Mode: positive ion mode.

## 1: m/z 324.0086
{"peakList": [[132.068, 8.1], [153.113, 13.1], [200.069, 4.0], [201.077, 11.2, "C10H9N4O+ (CH2BrNO lost)"], [202.085, 100.0, "C10H10N4O+•"], [216.064, 6.2], [228.064, 10.9, "C11H8N4O2+•"], [236.965, 6.3, "C9H6BrN2O+ (C2H5N3O lost)"], [242.976, 9.4, "C8H8BrN2O2+ (C3H3N3 lost)"], [245.090, 47.7, "C11H11N5O2+•"], [253.992, 6.5, "C9H9BrN3O+ (C2H2N2O lost)"], [264.960, 31.8, "C10H6BrN2O2+ (CH5N3 lost)"], [270.971, 17.4], [281.003, 11.3, "C10H10BrN4O+ (HNCO lost)"], [294.982, 27.9, "C10H8BrN4O2+ (CH3N lost)"], [306.982, 21.4, "C11H8BrN4O2+ (NH3 lost)"], [324.009, 84.6, "C11H11BrN5O2+ (precursor)"]]}
-> Likely formula C11H10BrN5O2 ([M+H]+, ion C11H11BrN5O2+). Likely class: Pyrroloazepines. Confidence 0.99. tR 2.1 min.
Ranked candidates for C11H10BrN5O2 [M+H]+: 10Z-Hymenialdisine, NC1=NC(=O)C(=C2CCNC(=O)c3[nH]c(Br)cc32)N1: 0.30; Nc1nc(O)c(C2=CCNC(=O)c3[nH]cc(Br)c32)[nH]1: 0.19; something else: 0.51

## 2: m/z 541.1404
{"peakList": [[80.049, 5.9], [84.056, 8.8], [96.055, 10.2, "C4H6N3+"], [98.071, 8.7, "C4H8N3+"], [110.071, 8.4, "C5H8N3+"], [122.071, 80.1, "C6H8N3+"], [139.098, 6.0, "C6H11N4+"], [148.087, 100.0, "C8H10N3+"], [160.087, 18.0, "C9H10N3+"], [165.113, 4.0, "C8H13N4+"], [177.113, 11.1], [201.113, 5.4], [231.135, 8.1, "C11H15N6+"], [232.119, 5.1], [243.135, 12.8, "C12H15N6+"], [248.162, 5.4, "C11H18N7+"], [260.161, 6.4, "C12H18N7+"], [291.138, 9.3], [292.141, 15.4], [370.209, 6.5, "C17H24N9O+ (C5H2BrNO lost)"], [541.141, 6.2, "C22H26BrN10O2+ (precursor)"]]}
-> [M+H]+ of C22H25BrN10O2; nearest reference [nH]1cccc1C(=O)NCC1C(CNC(=O)c2cc(Br)c[nH]2)C(c2c[nH]c(N)n2)C1c1cnc(N)[nH]1, or a close isomer. Belongs to Organic acids and derivatives / Carboxylic acids and derivatives. tR 2.4 min.

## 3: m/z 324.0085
{"peakList": [[80.050, 4.2, "C5H6N+"], [94.065, 17.0, "C6H8N+"], [124.087, 6.3], [136.087, 100.0, "C7H10N3+ (C4HBrN2O2 lost)"], [153.113, 21.7]]}
-> Likely formula C11H10BrN5O2 ([M+H]+, ion C11H11BrN5O2+). Confidence 0.96. tR 2.5 min.
Ranked candidates for C11H10BrN5O2 [M+H]+: 10Z-Hymenialdisine, NC1=NC(=O)C(=C2CCNC(=O)c3[nH]c(Br)cc32)N1: 0.22; Nc1nc(O)c(C2=CCNC(=O)c3[nH]cc(Br)c32)[nH]1: 0.10; something else: 0.68

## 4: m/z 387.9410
{"peakList": [[60.056, 80.5], [80.050, 6.4, "C5H6N+"], [95.060, 6.9, "C5H7N2+"], [96.056, 17.9, "C4H6N3+"], [110.071, 6.1, "C5H8N3+"], [120.055, 10.1, "C6H6N3+"], [122.071, 31.1, "C6H8N3+"], [137.082, 37.2, "C6H9N4+"], [249.973, 9.7], [308.016, 6.5], [309.022, 11.1, "C11H12BrN5O+•"], [328.892, 100.0, "C10H7Br2N2O+ (CH5N3 lost)"], [358.895, 4.3], [387.940, 13.4, "C11H12Br2N5O+ (precursor)"]]}
-> Likely formula C11H11Br2N5O ([M+H]+, ion C11H12Br2N5O+). Likely class: Carboxylic acids and derivatives. Confidence 0.93. tR 2.7 min.
Ranked candidates for C11H11Br2N5O [M+H]+: NC1=NC2C(=CCCNC(=O)c3cc(Br)c(Br)n32)N1: 0.22; Dibromophakellin - CASMI2016 Category 1 - Challenge 6, NC1=NC2n3c(cc(Br)c3Br)C(=O)N3CCCC23N1: 0.21; Oroidin - CASMI2016 Category 1 - Challenge 7, Nc1nc(C=CCNC(=O)c2cc(Br)c(Br)[nH]2)c[nH]1: 0.06; something else: 0.51

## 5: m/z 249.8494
{"peakList": [[157.923, 2.9, "C4HBrNO+ (CHBr lost)"], [160.947, 13.4], [188.942, 3.4], [194.844, 5.4, "C3HBr2+ (C2HNO lost)"], [221.855, 25.4, "C4H2Br2N+ (CO lost)"], [237.850, 2.9], [249.850, 100.0, "C5H2Br2NO+ (precursor)"]]}
-> Ion formula C5H2Br2NO+; adduct and structure open. Confidence 0.98. tR 3.1 min.
Ranked candidates for C5H3Br2NO2 [M+H-H2O]+: 4,5-dibromo-1H-pyrrole-2-carboxylic acid, O=C(O)c1cc(Br)c(Br)[nH]1: 0.19; something else: 0.81

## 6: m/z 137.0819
{"peakList": [[67.042, 3.5], [68.050, 6.8, "C4H6N+ (C2H3N3 lost)"], [93.045, 4.6, "C5H5N2+ (CH4N2 lost)"], [95.060, 39.6, "C5H7N2+ (CH2N2 lost)"], [96.055, 3.6, "C4H6N3+ (C2H3N lost)"], [97.063, 2.4], [108.055, 6.0, "C5H6N3+ (CH3N lost)"], [109.064, 2.4], [110.071, 20.0, "C5H8N3+ (HCN lost)"], [120.056, 52.1, "C6H6N3+ (NH3 lost)"], [137.082, 100.0, "C6H9N4+ (precursor)"]]}
-> Ion formula C6H9N4+; adduct and structure open. Confidence 1.00. tR 3.1 min.

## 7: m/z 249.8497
{"peakList": [[157.924, 2.7, "C4HBrNO+ (CHBr lost)"], [160.947, 11.6], [170.932, 1.2], [188.942, 2.6], [194.844, 5.5, "C3HBr2+ (C2HNO lost)"], [221.855, 24.4, "C4H2Br2N+ (CO lost)"], [237.850, 2.4], [241.211, 1.0], [249.850, 100.0, "C5H2Br2NO+ (precursor)"]]}
-> Ion formula C5H2Br2NO+; adduct and structure open. Confidence 0.98. tR 3.5 min.
Ranked candidates for C5H3Br2NO2 [M+H-H2O]+: 4,5-dibromo-1H-pyrrole-2-carboxylic acid, O=C(O)c1cc(Br)c(Br)[nH]1: 0.19; something else: 0.81

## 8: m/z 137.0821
{"peakList": [[67.042, 2.3], [68.050, 6.2, "C4H6N+ (C2H3N3 lost)"], [84.056, 2.2, "C3H6N3+ (C3H3N lost)"], [93.045, 3.1, "C5H5N2+ (CH4N2 lost)"], [95.060, 30.7, "C5H7N2+ (CH2N2 lost)"], [96.056, 3.9, "C4H6N3+ (C2H3N lost)"], [97.063, 3.0], [108.056, 3.9, "C5H6N3+ (CH3N lost)"], [110.071, 26.4, "C5H8N3+ (HCN lost)"], [120.056, 34.3, "C6H6N3+ (NH3 lost)"], [135.066, 1.4], [137.082, 100.0, "C6H9N4+ (precursor)"]]}
-> Ion formula C6H9N4+; adduct and structure open. Confidence 1.00. tR 3.5 min.

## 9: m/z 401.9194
{"peakList": [[68.050, 26.5, "C4H6N+"], [80.050, 5.1, "C5H6N+"], [86.035, 4.7], [94.065, 11.4, "C6H8N+"], [109.040, 13.0, "C5H5N2O+"], [110.071, 4.3, "C5H8N3+"], [122.071, 14.0, "C6H8N3+"], [136.050, 87.5, "C6H6N3O+"], [136.087, 66.8, "C7H10N3+"], [138.030, 44.9, "C5H4N3O2+"], [153.077, 24.6, "C6H9N4O+"], [153.113, 19.3], [179.056, 100.0, "C7H7N4O2+"], [243.075, 15.9], [321.993, 4.3, "C11H9BrN5O2+ (HBr lost)"], [372.893, 7.7, "C10H7Br2N4O2+ (CH3N lost)"], [401.917, 12.0, "C11H10Br2N5O2+ (precursor)"]]}
-> Likely formula C11H9Br2N5O2 ([M+H]+, ion C11H10Br2N5O2+). Confidence 0.99. tR 3.7 min.
Ranked candidates for C11H9Br2N5O2 [M+H]+: N=C1NC(=O)C(=CC2CNC(=O)c3cc(Br)c(Br)n32)N1 (in silico): 0.09; N=C1NC(=O)C(=C2CCNC(=O)c3[nH]c(Br)c(Br)c32)N1: 0.04; something else: 0.87

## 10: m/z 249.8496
{"peakList": [[115.063, 2.6], [116.933, 1.1, "C3H2Br+ (C2BrNO lost)"], [157.924, 3.0, "C4HBrNO+ (CHBr lost)"], [160.947, 12.4], [188.942, 2.8], [194.844, 5.3, "C3HBr2+ (C2HNO lost)"], [221.855, 23.5, "C4H2Br2N+ (CO lost)"], [237.849, 2.9], [241.230, 1.3], [249.850, 100.0, "C5H2Br2NO+ (precursor)"]]}
-> Ion formula C5H2Br2NO+; adduct and structure open. Confidence 0.98. tR 4.2 min.
Ranked candidates for C5H3Br2NO2 [M+H-H2O]+: 4,5-dibromo-1H-pyrrole-2-carboxylic acid, O=C(O)c1cc(Br)c(Br)[nH]1: 0.19; something else: 0.81

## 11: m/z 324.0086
{"peakList": [[69.070, 3.7, "C5H9+"], [81.070, 5.6, "C6H9+"], [86.096, 4.3], [95.085, 3.5], [132.068, 5.9], [136.050, 4.7, "C6H6N3O+ (C5H5BrN2O lost)"], [136.087, 11.1, "C7H10N3+ (C4HBrN2O2 lost)"], [171.116, 3.7], [201.076, 13.2], [202.084, 82.4, "C10H10N4O+•"], [216.064, 6.5], [228.064, 10.8, "C11H8N4O2+•"], [236.966, 7.7, "C9H6BrN2O+ (C2H5N3O lost)"], [242.975, 12.4, "C6H6BrN5O+•"], [243.076, 3.8], [244.081, 3.9], [245.090, 44.8, "C11H11N5O2+•"], [253.992, 9.3, "C9H9BrN3O+ (C2H2N2O lost)"], [264.960, 27.0, "C10H6BrN2O2+ (CH5N3 lost)"], [265.235, 3.3], [270.971, 27.9], [281.004, 8.1, "C10H10BrN4O+ (HNCO lost)"], [288.265, 3.4], [294.982, 32.1, "C10H8BrN4O2+ (CH3N lost)"], [306.279, 3.4], [306.982, 24.4, "C11H8BrN4O2+ (NH3 lost)"], [324.009, 100.0, "C11H11BrN5O2+ (precursor)"]]}
-> Likely formula C11H10BrN5O2 ([M+H]+, ion C11H11BrN5O2+). Likely class: Pyrroloazepines. Confidence 0.98. tR 4.9 min.
Ranked candidates for C11H10BrN5O2 [M+H]+: 10Z-Hymenialdisine, NC1=NC(=O)C(=C2CCNC(=O)c3[nH]c(Br)cc32)N1: 0.30; Nc1nc(O)c(C2=CCNC(=O)c3[nH]cc(Br)c32)[nH]1: 0.19; something else: 0.51

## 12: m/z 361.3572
{"peakList": [[69.070, 17.1, "C5H9+"], [70.065, 6.0, "C4H8N+"], [72.081, 57.6, "C4H10N+"], [84.081, 28.9, "C5H10N+"], [86.096, 6.2, "C5H12N+"], [95.085, 3.1, "C7H11+"], [98.096, 16.6, "C6H12N+"], [109.101, 4.2, "C8H13+"], [138.127, 8.9, "C9H16N+"], [140.143, 3.2, "C9H18N+"], [149.132, 3.6, "C11H17+"], [169.170, 10.4, "C10H21N2+ (C14H24 lost)"], [290.284, 24.6, "C20H36N+ (C4H9N lost)"], [361.357, 100.0, "C24H45N2+ (precursor)"]]}
-> Likely formula C24H44N2 ([M+H]+, ion C24H45N2+). Confidence 0.94. tR 5.0 min.

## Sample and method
Source given for the study: environmental samples
Mass spectrometer: Q Exactive
Preparation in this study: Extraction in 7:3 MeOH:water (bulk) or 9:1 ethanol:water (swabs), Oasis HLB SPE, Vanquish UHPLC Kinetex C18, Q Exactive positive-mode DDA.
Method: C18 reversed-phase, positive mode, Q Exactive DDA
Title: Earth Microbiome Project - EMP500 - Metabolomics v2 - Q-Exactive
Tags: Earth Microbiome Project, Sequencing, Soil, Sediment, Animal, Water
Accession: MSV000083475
